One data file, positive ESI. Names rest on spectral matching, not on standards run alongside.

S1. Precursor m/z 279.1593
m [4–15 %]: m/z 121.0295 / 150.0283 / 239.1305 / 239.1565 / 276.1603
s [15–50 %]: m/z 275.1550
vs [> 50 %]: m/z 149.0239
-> Ion C16H23O4+, likely [M+H]+ of C16H22O4; structure open. Confidence 0.97. Observed at 445 s.
Possible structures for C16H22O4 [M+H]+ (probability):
- 0.48 Dibutyl phthalate, CCCCOC(=O)c1ccccc1C(=O)OCCCC
- 0.09 Diisobutyl phthalate, CC(C)COC(=O)c1ccccc1C(=O)OCC(C)C
- 0.04 Octyl hydrogen phthalate, CCCCCCCCOC(=O)c1ccccc1C(=O)O
- 0.39 other
Fragment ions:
- m/z 121.0295 C7H5O2+
- m/z 149.0239 C8H5O3+

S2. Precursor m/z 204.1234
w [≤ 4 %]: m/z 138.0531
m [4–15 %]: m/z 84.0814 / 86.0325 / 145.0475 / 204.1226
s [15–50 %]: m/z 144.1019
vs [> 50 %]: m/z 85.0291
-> Ion formula C9H18NO4+; adduct and structure open. Confidence 1.00. Observed at 18 s.
Fragment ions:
- m/z 84.0814 C5H10N+
- m/z 85.0291 C4H5O2+
- m/z 144.1019 C7H14NO2+
- m/z 204.1226 C9H18NO4+ (precursor)

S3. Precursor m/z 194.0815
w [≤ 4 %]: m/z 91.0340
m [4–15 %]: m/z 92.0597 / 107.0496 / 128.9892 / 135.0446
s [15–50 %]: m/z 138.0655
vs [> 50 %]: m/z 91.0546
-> Ion formula C10H12NO3+; adduct and structure open. Confidence 1.00. Observed at 125 s.
Fragment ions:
- m/z 91.0546 C7H7+
- m/z 107.0496 C7H7O+
- m/z 135.0446 C8H7O2+

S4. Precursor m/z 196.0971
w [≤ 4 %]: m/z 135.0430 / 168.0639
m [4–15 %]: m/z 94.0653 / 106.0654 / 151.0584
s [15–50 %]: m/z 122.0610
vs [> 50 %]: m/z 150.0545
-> Ion C10H14NO3+, likely [M+H]+ of C10H13NO3; structure open. Confidence 0.94. Observed at 37 s.
Fragment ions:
- m/z 94.0653 C6H8N+
- m/z 106.0654 C7H8N+
- m/z 122.0610 C7H8NO+
- m/z 150.0545 C8H8NO2+

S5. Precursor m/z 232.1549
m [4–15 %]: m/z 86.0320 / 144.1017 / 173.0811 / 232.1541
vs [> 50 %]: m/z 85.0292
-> C11H21NO4, seen as [M+H]+: CAR 4:0. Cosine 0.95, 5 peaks. Observed at 33 s.
Fragment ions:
- m/z 85.0292 C4H5O2+
- m/z 144.1017 C7H14NO2+
- m/z 173.0811 C8H13O4+
- m/z 232.1541 C11H22NO4+ (precursor)

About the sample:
Species: Bos taurus (cow) with fermenting bacteria
Instrument: maXis
Preparation in this study: Ethanol-water extraction (FoodOmics protocol); C18 reverse-phase UHPLC, Bruker maXis Impact HD, ESI positive, MS and MS/MS; sulfadimethoxine internal standard.
Method: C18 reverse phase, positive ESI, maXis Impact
Extract: ethanol-water (19:1)
Brand: homemade (Horizon milk + Voskos yogurt)
Material: milk with yogurt culture
Study: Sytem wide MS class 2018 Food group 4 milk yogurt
Tags: yogurt, milk, food, GFOP
